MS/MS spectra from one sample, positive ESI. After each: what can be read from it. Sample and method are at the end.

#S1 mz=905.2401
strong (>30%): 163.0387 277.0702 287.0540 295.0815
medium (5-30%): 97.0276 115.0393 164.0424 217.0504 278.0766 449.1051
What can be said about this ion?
Composition C41H45O23+; not identified further. Confidence 0.98. Eluted at 112 s.
Peak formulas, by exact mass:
- 97.0276: C5H5O2+
- 115.0393: C5H7O3+
- 163.0387: C9H7O3+
- 217.0504: C12H9O4+
- 277.0702: C14H13O6+
- 287.0540: C15H11O6+
- 295.0815: C14H15O7+

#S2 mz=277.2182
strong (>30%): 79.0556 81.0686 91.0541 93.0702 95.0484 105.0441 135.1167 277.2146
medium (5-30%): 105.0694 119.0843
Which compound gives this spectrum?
Composition C18H29O2+; not identified further. Confidence 1.00. Eluted at 221 s.
Peak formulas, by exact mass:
- 79.0556: C6H7+
- 81.0686: C6H9+
- 91.0541: C7H7+
- 93.0702: C7H9+
- 95.0484: C6H7O+
- 105.0694: C8H9+
- 119.0843: C9H11+
- 135.1167: C10H15+
- 277.2146: C18H29O2+ (precursor)

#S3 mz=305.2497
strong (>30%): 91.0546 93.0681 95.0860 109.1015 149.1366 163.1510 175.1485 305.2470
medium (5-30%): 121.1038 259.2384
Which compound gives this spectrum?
Composition C20H33O2+; not identified further. Confidence 0.98. Eluted at 242 s.
Peak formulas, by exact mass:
- 91.0546: C7H7+
- 93.0681: C7H9+
- 95.0860: C7H11+
- 109.1015: C8H13+
- 175.1485: C13H19+
- 305.2470: C20H33O2+ (precursor)

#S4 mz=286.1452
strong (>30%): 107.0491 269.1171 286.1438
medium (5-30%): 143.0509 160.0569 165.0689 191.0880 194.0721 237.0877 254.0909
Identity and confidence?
Composition C17H20NO3+; not identified further. Confidence 1.00. Eluted at 110 s.
Peak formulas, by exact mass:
- 107.0491: C7H7O+
- 143.0509: C10H7O+
- 165.0689: C13H9+
- 269.1171: C17H17O3+
- 286.1438: C17H20NO3+ (precursor)

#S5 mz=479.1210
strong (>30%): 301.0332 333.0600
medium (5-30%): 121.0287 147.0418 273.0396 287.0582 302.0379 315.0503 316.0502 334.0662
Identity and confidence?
Composition C22H23O12+; not identified further. Confidence 0.92. Eluted at 132 s.
Peak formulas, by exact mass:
- 121.0287: C7H5O2+
- 273.0396: C14H9O6+
- 301.0332: C15H9O7+
- 315.0503: C16H11O7+
- 333.0600: C16H13O8+

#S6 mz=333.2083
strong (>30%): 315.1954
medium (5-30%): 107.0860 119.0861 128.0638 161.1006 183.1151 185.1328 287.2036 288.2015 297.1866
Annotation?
Composition C20H29O4+; not identified further. Confidence 0.98. Eluted at 204 s.
Peak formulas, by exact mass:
- 107.0860: C8H11+
- 119.0861: C9H11+
- 183.1151: C14H15+
- 185.1328: C14H17+
- 287.2036: C19H27O2+
- 297.1866: C20H25O2+
- 315.1954: C20H27O3+

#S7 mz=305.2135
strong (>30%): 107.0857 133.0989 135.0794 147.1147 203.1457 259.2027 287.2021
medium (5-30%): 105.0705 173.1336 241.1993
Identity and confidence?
Composition C19H29O3+; not identified further. Confidence 0.90. Eluted at 211 s.
Peak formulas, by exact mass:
- 105.0705: C8H9+
- 107.0857: C8H11+
- 135.0794: C9H11O+
- 173.1336: C13H17+
- 259.2027: C18H27O+
- 287.2021: C19H27O2+

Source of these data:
Mass spectrometer: Maxis II HD Bruker q-TOF
Run details: run type: standard
Data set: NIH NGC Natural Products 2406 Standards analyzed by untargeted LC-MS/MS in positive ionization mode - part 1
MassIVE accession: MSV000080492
